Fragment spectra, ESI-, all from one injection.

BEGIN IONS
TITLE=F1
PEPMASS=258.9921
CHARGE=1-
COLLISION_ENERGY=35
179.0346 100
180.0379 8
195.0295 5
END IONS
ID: C9H7O7S-; most likely C9H8O7S as [M-H]-. No structure assigned. (p = 0.98).
Peaks: 179.0346 C9H7O4-; 195.0295 C9H7O5-

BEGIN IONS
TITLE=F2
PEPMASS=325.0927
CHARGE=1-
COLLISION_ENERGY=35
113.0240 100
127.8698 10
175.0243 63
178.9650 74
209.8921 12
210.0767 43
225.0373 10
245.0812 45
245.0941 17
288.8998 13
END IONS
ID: C15H17O8-; most likely C15H18O8 as [M-H]-. No structure assigned. (p = 0.94).
Peaks: 113.0240 C5H5O3-; 175.0243 C6H7O6-; 245.0812 C14H13O4-

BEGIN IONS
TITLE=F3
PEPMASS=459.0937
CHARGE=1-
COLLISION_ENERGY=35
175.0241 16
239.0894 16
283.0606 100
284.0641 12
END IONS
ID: The ion is C22H19O11-. (p = 0.92).
Peaks: 175.0241 C6H7O6-; 283.0606 C16H11O5-

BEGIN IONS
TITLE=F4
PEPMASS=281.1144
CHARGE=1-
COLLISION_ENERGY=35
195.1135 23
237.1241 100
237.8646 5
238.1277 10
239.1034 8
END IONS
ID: C13H17N2O5-; most likely C13H18N2O5 as [M-H]-. No structure assigned. (p = 0.91).
Peaks: 195.1135 C10H15N2O2-; 237.1241 C12H17N2O3-; 239.1034 C11H15N2O4-

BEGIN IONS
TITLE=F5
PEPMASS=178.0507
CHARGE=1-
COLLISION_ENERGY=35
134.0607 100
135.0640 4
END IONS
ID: C9H8NO3-; most likely C9H9NO3 as [M-H]-. No structure assigned. (p = 0.98).
Peaks: 134.0607 C8H8NO-

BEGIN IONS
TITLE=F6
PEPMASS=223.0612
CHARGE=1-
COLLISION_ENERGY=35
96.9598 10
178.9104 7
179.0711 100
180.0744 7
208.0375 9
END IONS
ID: C11H11O5-; most likely C11H12O5 as [M-H]-. No structure assigned. (p = 0.95).
Peaks: 179.0711 C10H11O3-

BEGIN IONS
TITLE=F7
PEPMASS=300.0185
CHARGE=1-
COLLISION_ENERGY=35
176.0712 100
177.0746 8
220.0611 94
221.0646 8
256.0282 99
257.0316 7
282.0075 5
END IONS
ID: C11H10NO7S-; most likely C11H11NO7S as [M-H]-. No structure assigned. Likely class: Carboxylic acids and derivatives. (p = 0.98).
Peaks: 176.0712 C10H10NO2-; 220.0611 C11H10NO4-; 256.0282 C10H10NO5S-; 282.0075 C11H8NO6S-
Ranked candidates for C11H11NO7S [M-H]-: 2-[[(E)-3-(3-sulfooxyphenyl)prop-2-enoyl]amino]acetic acid, O=C(O)CNC(=O)C=Cc1cccc(OS(=O)(=O)O)c1 (0.50); not listed (0.50)

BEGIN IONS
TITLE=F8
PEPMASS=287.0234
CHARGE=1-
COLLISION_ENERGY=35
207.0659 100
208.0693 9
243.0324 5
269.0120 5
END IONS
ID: C11H11O7S-; most likely C11H12O7S as [M-H]-. No structure assigned. (p = 0.98).
Peaks: 207.0659 C11H11O4-; 243.0324 C10H11O5S-; 269.0120 C11H9O6S-
Ranked candidates for C11H12O7S [M-H]-: O=C1CCC(Cc2ccc(OS(=O)(=O)O)c(O)c2)O1 (0.22); O=C1CCC(Cc2ccc(O)c(OS(=O)(=O)O)c2)O1 (0.12); not listed (0.66)

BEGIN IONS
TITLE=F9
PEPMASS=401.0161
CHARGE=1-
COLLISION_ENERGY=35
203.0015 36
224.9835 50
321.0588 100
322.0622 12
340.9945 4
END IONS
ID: C13H12F3O9S-; most likely C11H12O7S as [M+CF3COO]-. No structure assigned. This ion alone may not settle the call. (p = 0.92).
Peaks: 224.9835 C7H4F3O3S-; 321.0588 C13H12F3O6-; 340.9945 C11H8F3O7S-

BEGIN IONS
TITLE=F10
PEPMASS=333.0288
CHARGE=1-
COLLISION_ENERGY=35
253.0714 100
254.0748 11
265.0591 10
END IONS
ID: C12H13O9S-; most likely C12H14O9S as [M-H]-. No structure assigned. (p = 0.97).
Peaks: 253.0714 C12H13O6-
Ranked candidates for C12H14O9S [M-H]-: O=C(C=Cc1ccc(O)c(O)c1)OCC(CO)OS(=O)(=O)O (in silico) (0.07); O=C(C=Cc1ccc(O)c(O)c1)OCC(O)COS(=O)(=O)O (in silico) (0.05); not listed (0.88)

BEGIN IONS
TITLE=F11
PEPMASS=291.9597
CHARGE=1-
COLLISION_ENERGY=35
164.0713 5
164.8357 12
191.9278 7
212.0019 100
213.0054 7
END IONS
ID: C8H6NO7S2-; most likely C8H7NO7S2 as [M-H]-. No structure assigned. (p = 0.97).
Peaks: 212.0019 C8H6NO4S-

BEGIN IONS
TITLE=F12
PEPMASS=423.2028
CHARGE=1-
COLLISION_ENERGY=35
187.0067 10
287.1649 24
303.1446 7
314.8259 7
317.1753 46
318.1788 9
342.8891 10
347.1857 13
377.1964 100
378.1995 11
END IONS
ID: The ion is C22H31O8-. (p = 0.96).
Peaks: 287.1649 C18H23O3-; 303.1446 C14H23O7-; 317.1753 C19H25O4-; 347.1857 C20H27O5-; 377.1964 C21H29O6-

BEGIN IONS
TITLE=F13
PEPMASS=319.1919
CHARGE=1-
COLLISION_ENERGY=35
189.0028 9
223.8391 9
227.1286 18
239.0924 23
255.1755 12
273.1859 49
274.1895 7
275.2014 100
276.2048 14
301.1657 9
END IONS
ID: The ion is C19H27O4-. (p = 0.97).
Peaks: 227.1286 C12H19O4-; 255.1755 C18H23O-; 273.1859 C18H25O2-; 275.2014 C18H27O2-

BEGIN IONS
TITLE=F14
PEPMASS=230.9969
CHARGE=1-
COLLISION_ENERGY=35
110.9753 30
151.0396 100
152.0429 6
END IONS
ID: C8H7O6S-; most likely C8H8O6S as [M-H]-. No structure assigned. (p = 0.99).
Peaks: 110.9753 CH3O4S-; 151.0396 C8H7O3-

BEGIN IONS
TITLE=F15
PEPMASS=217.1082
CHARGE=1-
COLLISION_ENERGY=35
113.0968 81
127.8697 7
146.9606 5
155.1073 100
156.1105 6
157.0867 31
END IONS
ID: The ion is C10H17O5-. (p = 1.00).
Peaks: 113.0968 C7H13O-; 155.1073 C9H15O2-; 157.0867 C8H13O3-

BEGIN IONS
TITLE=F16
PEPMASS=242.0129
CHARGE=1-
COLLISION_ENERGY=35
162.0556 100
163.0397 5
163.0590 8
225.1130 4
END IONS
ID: C9H8NO5S-; most likely C9H9NO5S as [M-H]-. No structure assigned. (p = 0.97).
Peaks: 162.0556 C9H8NO2-; 163.0397 C9H7O3-

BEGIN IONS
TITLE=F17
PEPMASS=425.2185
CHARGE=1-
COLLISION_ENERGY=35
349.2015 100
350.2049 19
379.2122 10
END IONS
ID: The ion is C22H33O8-. Likely class: Steroids and steroid derivatives. (p = 0.99).
Peaks: 349.2015 C20H29O5-; 379.2122 C21H31O6-

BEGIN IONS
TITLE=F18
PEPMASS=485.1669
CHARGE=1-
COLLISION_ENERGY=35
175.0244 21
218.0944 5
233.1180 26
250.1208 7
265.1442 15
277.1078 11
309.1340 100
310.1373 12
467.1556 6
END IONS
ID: The ion is C22H29O12-. (p = 0.99).
Peaks: 175.0244 C6H7O6-; 233.1180 C14H17O3-; 265.1442 C15H21O4-; 277.1078 C15H17O5-; 309.1340 C16H21O6-; 467.1556 C22H27O11-

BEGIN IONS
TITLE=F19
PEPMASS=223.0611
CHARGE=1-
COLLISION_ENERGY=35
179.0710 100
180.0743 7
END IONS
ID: C11H11O5-; most likely C11H12O5 as [M-H]-. No structure assigned. (p = 0.98).
Peaks: 179.0710 C10H11O3-

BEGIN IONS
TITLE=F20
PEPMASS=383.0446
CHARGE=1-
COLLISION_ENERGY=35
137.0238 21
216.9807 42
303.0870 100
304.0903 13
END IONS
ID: C16H15O9S-; most likely C16H16O9S as [M-H]-. No structure assigned. Likely class: Flavonoids. (p = 0.98).
Peaks: 137.0238 C7H5O3-; 216.9807 C7H5O6S-; 303.0870 C16H15O6-
